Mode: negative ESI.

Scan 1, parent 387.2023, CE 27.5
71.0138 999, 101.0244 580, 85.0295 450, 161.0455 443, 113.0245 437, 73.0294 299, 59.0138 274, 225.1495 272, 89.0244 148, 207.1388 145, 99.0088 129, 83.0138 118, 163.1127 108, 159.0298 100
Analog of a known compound (CC(O)C=CC1C(C)C(OC2OC(CO)C(O)C(O)C2O)C(O)CC1(C)C); mass difference -2.0157, -H2. Ion C19H31O8-, neutral C19H32O8. The formula is firmer than the structure.
Annotated peaks: 225.1495 C13H21O3- (loss of C6H10O5); 207.1388 C13H19O2- (loss of C6H12O6); 161.0455 C6H9O5-; 159.0298 C6H7O5-; 113.0245 C5H5O3-; 101.0244 C4H5O3-; 99.0088 C4H3O3-; 89.0244 C3H5O3-; 85.0295 C4H5O2-; 83.0138 C4H3O2-; 73.0294 C3H5O2-; 71.0138 C3H3O2-; 59.0138 C2H3O2-

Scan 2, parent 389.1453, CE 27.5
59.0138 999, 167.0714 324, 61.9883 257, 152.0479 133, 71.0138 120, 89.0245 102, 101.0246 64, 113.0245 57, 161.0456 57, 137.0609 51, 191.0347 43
Ion formula C17H25O10-; adduct and structure open. Class: Organooxygen compounds.
Annotated peaks: 191.0347 C10H7O4- (loss of C7H18O6); 167.0714 C9H11O3-; 161.0456 C6H9O5-; 152.0479 C8H8O3-•; 137.0609 C8H9O2-; 113.0245 C5H5O3-; 101.0246 C4H5O3-; 89.0245 C3H5O3-; 71.0138 C3H3O2-; 59.0138 C2H3O2-

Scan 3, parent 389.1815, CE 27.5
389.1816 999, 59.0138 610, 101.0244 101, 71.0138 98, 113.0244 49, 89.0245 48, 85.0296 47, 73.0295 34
Likely formula C18H30O9 ([M-H]-, ion C18H29O9-).
Annotated peaks: 389.1816 precursor; 113.0244 C5H5O3-; 101.0244 C4H5O3-; 89.0245 C3H5O3-; 85.0296 C4H5O2-; 73.0295 C3H5O2-; 71.0138 C3H3O2-; 59.0138 C2H3O2-

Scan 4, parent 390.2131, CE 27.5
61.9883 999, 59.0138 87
Precursor ion composition C18H32NO8-; no structure assigned.
Annotated peaks: 59.0138 C2H3O2-

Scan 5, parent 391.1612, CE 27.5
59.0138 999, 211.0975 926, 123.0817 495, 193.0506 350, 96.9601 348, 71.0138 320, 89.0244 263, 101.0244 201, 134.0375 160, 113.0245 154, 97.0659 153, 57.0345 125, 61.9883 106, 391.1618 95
Ion formula C17H27O10-; adduct and structure open.
Annotated peaks: 391.1618 precursor; 211.0975 C11H15O4- (loss of C6H12O6); 193.0506 C10H9O4- (loss of C7H18O6); 134.0375 C8H6O2-•; 123.0817 C8H11O-; 113.0245 C5H5O3-; 101.0244 C4H5O3-; 97.0659 C6H9O-; 89.0244 C3H5O3-; 71.0138 C3H3O2-; 59.0138 C2H3O2-; 57.0345 C3H5O-

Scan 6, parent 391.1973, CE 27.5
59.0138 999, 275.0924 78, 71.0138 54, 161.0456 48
Ion formula C18H31O9-; adduct and structure open.
Annotated peaks: 275.0924 C15H15O5- (loss of C3H16O4); 161.0456 C6H9O5-; 71.0138 C3H3O2-; 59.0138 C2H3O2-

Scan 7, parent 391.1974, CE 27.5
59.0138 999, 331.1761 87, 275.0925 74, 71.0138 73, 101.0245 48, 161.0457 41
Ion formula C18H31O9-; adduct and structure open.
Annotated peaks: 275.0925 C15H15O5- (loss of C3H16O4); 161.0457 C6H9O5-; 101.0245 C4H5O3-; 71.0138 C3H3O2-; 59.0138 C2H3O2-

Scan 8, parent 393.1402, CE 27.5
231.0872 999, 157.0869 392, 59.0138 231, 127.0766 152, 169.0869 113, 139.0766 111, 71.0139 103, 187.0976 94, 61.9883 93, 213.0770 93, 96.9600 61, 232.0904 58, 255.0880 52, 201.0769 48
Likely formula C16H26O11 ([M-H]-, ion C16H25O11-).
Annotated peaks: 255.0880 C12H15O6- (loss of C4H10O5); 231.0872 C10H15O6- (loss of C6H10O5); 213.0770 C10H13O5- (loss of C6H12O6); 201.0769 C9H13O5- (loss of C7H12O6); 187.0976 C9H15O4-; 169.0869 C9H13O3-; 157.0869 C8H13O3-; 139.0766 C8H11O2-; 127.0766 C7H11O2-; 71.0139 C3H3O2-; 59.0138 C2H3O2-

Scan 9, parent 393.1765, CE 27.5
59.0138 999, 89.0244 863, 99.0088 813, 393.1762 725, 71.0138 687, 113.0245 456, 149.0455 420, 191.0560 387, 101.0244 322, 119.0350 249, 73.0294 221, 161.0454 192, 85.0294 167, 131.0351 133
Ion formula C17H29O10-; adduct and structure open.
Annotated peaks: 393.1762 precursor; 191.0560 C7H11O6-; 161.0454 C6H9O5-; 149.0455 C5H9O5-; 131.0351 C5H7O4-; 119.0350 C4H7O4-; 113.0245 C5H5O3-; 101.0244 C4H5O3-; 99.0088 C4H3O3-; 89.0244 C3H5O3-; 85.0294 C4H5O2-; 73.0294 C3H5O2-; 71.0138 C3H3O2-; 59.0138 C2H3O2-

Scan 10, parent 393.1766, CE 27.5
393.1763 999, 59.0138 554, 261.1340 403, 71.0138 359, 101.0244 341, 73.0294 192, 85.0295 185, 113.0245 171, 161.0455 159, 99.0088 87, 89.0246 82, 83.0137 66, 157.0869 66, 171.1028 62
Likely formula C17H30O10 ([M-H]-, ion C17H29O10-).
Annotated peaks: 393.1763 precursor; 171.1028 C9H15O3-; 161.0455 C6H9O5-; 157.0869 C8H13O3-; 113.0245 C5H5O3-; 101.0244 C4H5O3-; 99.0088 C4H3O3-; 89.0246 C3H5O3-; 85.0295 C4H5O2-; 83.0137 C4H3O2-; 73.0294 C3H5O2-; 71.0138 C3H3O2-; 59.0138 C2H3O2-

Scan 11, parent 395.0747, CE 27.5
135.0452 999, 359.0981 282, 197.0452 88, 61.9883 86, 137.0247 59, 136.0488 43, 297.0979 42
Likely formula C15H20O10 ([M+Cl]-, ion C15H20ClO10-).
Annotated peaks: 197.0452 C9H9O5- (loss of C6H11ClO5); 137.0247 C7H5O3-; 135.0452 C8H7O2-

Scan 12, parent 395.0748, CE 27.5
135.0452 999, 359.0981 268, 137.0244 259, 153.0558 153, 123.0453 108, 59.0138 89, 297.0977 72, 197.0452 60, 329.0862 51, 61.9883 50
Likely formula C15H20O10 ([M+Cl]-, ion C15H20ClO10-). Class: Organooxygen compounds.
Annotated peaks: 197.0452 C9H9O5- (loss of C6H11ClO5); 153.0558 C8H9O3-; 137.0244 C7H5O3-; 135.0452 C8H7O2-; 123.0453 C7H7O2-; 59.0138 C2H3O2-

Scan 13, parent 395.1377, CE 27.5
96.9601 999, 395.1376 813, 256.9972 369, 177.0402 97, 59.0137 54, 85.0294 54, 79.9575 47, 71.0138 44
Likely formula C16H28O9S ([M-H]-, ion C16H27O9S-).
Ranked candidates for C16H28O9S [M-H]-: 0.07 C=CC(C)(CCC=C(C)C)OC1OC(CO)C(O)C(OS(=O)(=O)O)C1O (in silico); 0.06 C=CC(C)(CCC=C(C)C)OC1OC(COS(=O)(=O)O)C(O)C(O)C1O (in silico); 0.04 C=CC(C)(CCC=C(C)C)OC1OC(CO)C(OS(=O)(=O)O)C(O)C1O (in silico); 0.83 none of these
Annotated peaks: 395.1376 precursor; 256.9972 C6H9O9S- (loss of C10H18); 177.0402 C6H9O6-; 96.9601 HO4S-; 85.0294 C4H5O2-; 71.0138 C3H3O2-; 59.0137 C2H3O2-

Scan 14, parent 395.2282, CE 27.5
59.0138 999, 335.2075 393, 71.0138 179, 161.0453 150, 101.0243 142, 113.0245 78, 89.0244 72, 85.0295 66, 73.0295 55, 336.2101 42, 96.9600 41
Ion formula C18H35O9-; adduct and structure open.
Annotated peaks: 335.2075 C16H31O7- (loss of C2H4O2); 161.0453 C6H9O5-; 113.0245 C5H5O3-; 101.0243 C4H5O3-; 89.0244 C3H5O3-; 85.0295 C4H5O2-; 73.0295 C3H5O2-; 71.0138 C3H3O2-; 59.0138 C2H3O2-

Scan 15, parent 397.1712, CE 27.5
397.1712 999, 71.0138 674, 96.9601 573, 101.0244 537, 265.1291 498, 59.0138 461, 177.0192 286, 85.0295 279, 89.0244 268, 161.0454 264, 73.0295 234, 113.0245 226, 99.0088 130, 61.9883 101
Ion formula C16H29O11-; adduct and structure open.
Annotated peaks: 397.1712 precursor; 177.0192 C9H5O4-; 161.0454 C6H9O5-; 113.0245 C5H5O3-; 101.0244 C4H5O3-; 99.0088 C4H3O3-; 89.0244 C3H5O3-; 85.0295 C4H5O2-; 73.0295 C3H5O2-; 71.0138 C3H3O2-; 59.0138 C2H3O2-

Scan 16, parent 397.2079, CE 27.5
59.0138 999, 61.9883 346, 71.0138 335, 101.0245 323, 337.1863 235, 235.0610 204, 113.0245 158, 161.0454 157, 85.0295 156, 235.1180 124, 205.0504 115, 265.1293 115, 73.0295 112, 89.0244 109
Ion formula C17H33O10-; adduct and structure open.
Annotated peaks: 265.1293 C11H21O7- (loss of C6H12O3); 205.0504 C11H9O4- (loss of C6H24O6); 161.0454 C6H9O5-; 113.0245 C5H5O3-; 101.0245 C4H5O3-; 89.0244 C3H5O3-; 85.0295 C4H5O2-; 73.0295 C3H5O2-; 71.0138 C3H3O2-; 59.0138 C2H3O2-

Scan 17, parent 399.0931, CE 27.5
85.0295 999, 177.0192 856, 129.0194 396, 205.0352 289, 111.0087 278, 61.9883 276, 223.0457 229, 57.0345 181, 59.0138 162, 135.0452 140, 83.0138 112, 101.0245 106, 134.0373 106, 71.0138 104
Ion formula C17H19O11-; adduct and structure open.
Annotated peaks: 223.0457 C7H11O8- (loss of C10H8O3); 205.0352 C7H9O7- (loss of C10H10O4); 177.0192 C9H5O4-; 135.0452 C8H7O2-; 134.0373 C8H6O2-•; 129.0194 C5H5O4-; 111.0087 C5H3O3-; 101.0245 C4H5O3-; 85.0295 C4H5O2-; 83.0138 C4H3O2-; 71.0138 C3H3O2-; 59.0138 C2H3O2-; 57.0345 C3H5O-

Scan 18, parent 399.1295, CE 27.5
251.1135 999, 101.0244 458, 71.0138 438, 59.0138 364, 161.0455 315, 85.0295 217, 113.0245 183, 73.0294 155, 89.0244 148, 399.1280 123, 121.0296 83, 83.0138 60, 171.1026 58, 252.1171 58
Likely formula C18H24O10 ([M-H]-, ion C18H23O10-).
Annotated peaks: 399.1280 precursor; 251.1135 C10H19O7- (loss of C8H4O3); 171.1026 C9H15O3-; 161.0455 C6H9O5-; 121.0296 C7H5O2-; 113.0245 C5H5O3-; 101.0244 C4H5O3-; 89.0244 C3H5O3-; 85.0295 C4H5O2-; 83.0138 C4H3O2-; 73.0294 C3H5O2-; 71.0138 C3H3O2-; 59.0138 C2H3O2-

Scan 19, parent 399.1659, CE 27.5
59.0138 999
Ion formula C19H27O9-; adduct and structure open.
Annotated peaks: 59.0138 C2H3O2-

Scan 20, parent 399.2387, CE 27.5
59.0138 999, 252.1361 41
Best ion formula, uncertain: C21H35O7-.
Annotated peaks: 59.0138 C2H3O2-

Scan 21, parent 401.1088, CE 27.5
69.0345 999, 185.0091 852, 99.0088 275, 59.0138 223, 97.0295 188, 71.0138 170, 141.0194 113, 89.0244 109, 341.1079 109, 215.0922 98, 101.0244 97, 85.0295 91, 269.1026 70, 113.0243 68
Likely formula C17H22O11 ([M-H]-, ion C17H21O11-).
Annotated peaks: 215.0922 C10H15O5- (loss of C7H6O6); 185.0091 C7H5O6-; 141.0194 C6H5O4-; 113.0243 C5H5O3-; 101.0244 C4H5O3-; 99.0088 C4H3O3-; 97.0295 C5H5O2-; 89.0244 C3H5O3-; 85.0295 C4H5O2-; 71.0138 C3H3O2-; 69.0345 C4H5O-; 59.0138 C2H3O2-

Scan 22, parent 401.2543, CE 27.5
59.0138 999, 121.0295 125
Ion formula C21H37O7-; adduct and structure open.
Annotated peaks: 121.0295 C7H5O2-; 59.0138 C2H3O2-

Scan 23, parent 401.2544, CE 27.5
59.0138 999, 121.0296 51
Ion formula C21H37O7-; adduct and structure open.
Annotated peaks: 121.0296 C7H5O2-; 59.0138 C2H3O2-

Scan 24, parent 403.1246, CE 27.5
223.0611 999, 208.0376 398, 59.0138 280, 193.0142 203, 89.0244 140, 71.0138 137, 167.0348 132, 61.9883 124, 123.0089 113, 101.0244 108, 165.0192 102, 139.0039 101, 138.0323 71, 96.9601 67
Ion formula C17H23O11-; adduct and structure open.
Annotated peaks: 223.0611 C11H11O5- (loss of C6H12O6); 208.0376 C10H8O5-•; 193.0142 C9H5O5-; 167.0348 C8H7O4-; 165.0192 C8H5O4-; 101.0244 C4H5O3-; 89.0244 C3H5O3-; 71.0138 C3H3O2-; 59.0138 C2H3O2-

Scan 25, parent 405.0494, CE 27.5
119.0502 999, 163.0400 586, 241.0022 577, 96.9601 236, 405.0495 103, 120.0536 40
Ion formula C15H17O11S-; adduct and structure open.
Annotated peaks: 405.0495 precursor; 241.0022 C6H9O8S- (loss of C9H8O3); 163.0400 C9H7O3-; 119.0502 C8H7O-; 96.9601 HO4S-

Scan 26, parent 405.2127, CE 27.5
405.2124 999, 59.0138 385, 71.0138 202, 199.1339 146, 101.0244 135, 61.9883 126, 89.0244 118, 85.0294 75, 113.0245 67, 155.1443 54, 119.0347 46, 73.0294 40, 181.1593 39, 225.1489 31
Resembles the [M-H]- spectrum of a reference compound (CC(CCC1C(C(=O)O)=CC(=O)CC1(C)C)OC1OC(CO)C(O)C(O)C1O, m/z 401.1817); the precursor differs by +H4. Likely C19H34O9, observed as [M-H]-. Treat the relationship as a lead only.
Annotated peaks: 405.2124 precursor; 119.0347 C4H7O4-; 113.0245 C5H5O3-; 101.0244 C4H5O3-; 89.0244 C3H5O3-; 85.0294 C4H5O2-; 73.0294 C3H5O2-; 71.0138 C3H3O2-; 59.0138 C2H3O2-

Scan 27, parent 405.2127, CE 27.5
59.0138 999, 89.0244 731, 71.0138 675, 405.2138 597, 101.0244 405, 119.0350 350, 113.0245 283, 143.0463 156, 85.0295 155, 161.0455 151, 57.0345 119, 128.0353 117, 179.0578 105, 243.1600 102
Likely formula C19H34O9 ([M-H]-, ion C19H33O9-).
Annotated peaks: 405.2138 precursor; 243.1600 C13H23O4- (loss of C6H10O5); 161.0455 C6H9O5-; 119.0350 C4H7O4-; 113.0245 C5H5O3-; 101.0244 C4H5O3-; 89.0244 C3H5O3-; 85.0295 C4H5O2-; 71.0138 C3H3O2-; 59.0138 C2H3O2-; 57.0345 C3H5O-

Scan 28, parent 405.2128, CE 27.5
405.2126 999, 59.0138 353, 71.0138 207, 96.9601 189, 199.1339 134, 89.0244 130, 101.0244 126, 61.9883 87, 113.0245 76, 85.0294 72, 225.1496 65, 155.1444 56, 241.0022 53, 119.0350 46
Ion formula C19H33O9-; adduct and structure open.
Annotated peaks: 405.2126 precursor; 225.1496 C13H21O3- (loss of C6H12O6); 199.1339 C11H19O3-; 155.1444 C10H19O-; 119.0350 C4H7O4-; 113.0245 C5H5O3-; 101.0244 C4H5O3-; 89.0244 C3H5O3-; 85.0294 C4H5O2-; 71.0138 C3H3O2-; 59.0138 C2H3O2-

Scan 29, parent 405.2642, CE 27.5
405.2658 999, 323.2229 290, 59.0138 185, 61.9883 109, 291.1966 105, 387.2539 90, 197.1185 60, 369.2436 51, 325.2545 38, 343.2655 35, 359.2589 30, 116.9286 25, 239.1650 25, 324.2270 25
Ion formula C24H37O5-; adduct and structure open.
Annotated peaks: 405.2658 precursor; 369.2436 C24H33O3- (loss of 2 H2O); 343.2655 C23H35O2- (loss of CH2O3); 325.2545 C23H33O- (loss of CH4O4); 323.2229 C19H31O4- (loss of C5H6O); 291.1966 C18H27O3- (loss of C6H10O2); 239.1650 C14H23O3- (loss of C10H14O2); 197.1185 C11H17O3-; 59.0138 C2H3O2-

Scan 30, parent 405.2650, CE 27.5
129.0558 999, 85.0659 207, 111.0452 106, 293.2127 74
Ion formula C24H37O5-; adduct and structure open.
Annotated peaks: 293.2127 C18H29O3- (loss of C6H8O2); 129.0558 C6H9O3-; 111.0452 C6H7O2-; 85.0659 C5H9O-

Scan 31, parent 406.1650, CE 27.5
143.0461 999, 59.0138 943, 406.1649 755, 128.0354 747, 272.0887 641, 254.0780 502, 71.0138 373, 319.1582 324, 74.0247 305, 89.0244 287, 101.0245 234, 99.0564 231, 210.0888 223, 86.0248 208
Ion formula C16H28N3O7S-; adduct and structure open.
Annotated peaks: 406.1649 precursor; 272.0887 C10H14N3O6- (loss of C6H14OS); 210.0888 C9H12N3O3- (loss of C7H16O4S); 143.0461 C5H7N2O3-; 128.0354 C5H6NO3-; 101.0245 C4H5O3-; 99.0564 C4H7N2O-; 89.0244 C3H5O3-; 86.0248 C3H4NO2-; 74.0247 C2H4NO2-; 71.0138 C3H3O2-; 59.0138 C2H3O2-

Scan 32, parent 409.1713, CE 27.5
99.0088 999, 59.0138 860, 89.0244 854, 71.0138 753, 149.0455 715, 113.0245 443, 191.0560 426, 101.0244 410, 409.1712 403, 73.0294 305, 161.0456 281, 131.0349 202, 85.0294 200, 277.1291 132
Likely formula C17H30O11 ([M-H]-, ion C17H29O11-).
Annotated peaks: 409.1712 precursor; 191.0560 C7H11O6-; 161.0456 C6H9O5-; 149.0455 C5H9O5-; 131.0349 C5H7O4-; 113.0245 C5H5O3-; 101.0244 C4H5O3-; 99.0088 C4H3O3-; 89.0244 C3H5O3-; 85.0294 C4H5O2-; 73.0294 C3H5O2-; 71.0138 C3H3O2-; 59.0138 C2H3O2-

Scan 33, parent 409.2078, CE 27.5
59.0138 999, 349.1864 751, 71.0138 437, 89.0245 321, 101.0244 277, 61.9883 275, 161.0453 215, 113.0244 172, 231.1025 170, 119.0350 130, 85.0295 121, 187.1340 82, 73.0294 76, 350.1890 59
Ion formula C18H33O10-; adduct and structure open.
Annotated peaks: 187.1340 C10H19O3-; 161.0453 C6H9O5-; 119.0350 C4H7O4-; 113.0244 C5H5O3-; 101.0244 C4H5O3-; 89.0245 C3H5O3-; 85.0295 C4H5O2-; 73.0294 C3H5O2-; 71.0138 C3H3O2-; 59.0138 C2H3O2-

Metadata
Organism listed for the study: Boehmeria nivea
Instrument: Q Exactive
Title: Reference metabolome of Boehmeria nivea, several tissues, redundant spectra removed
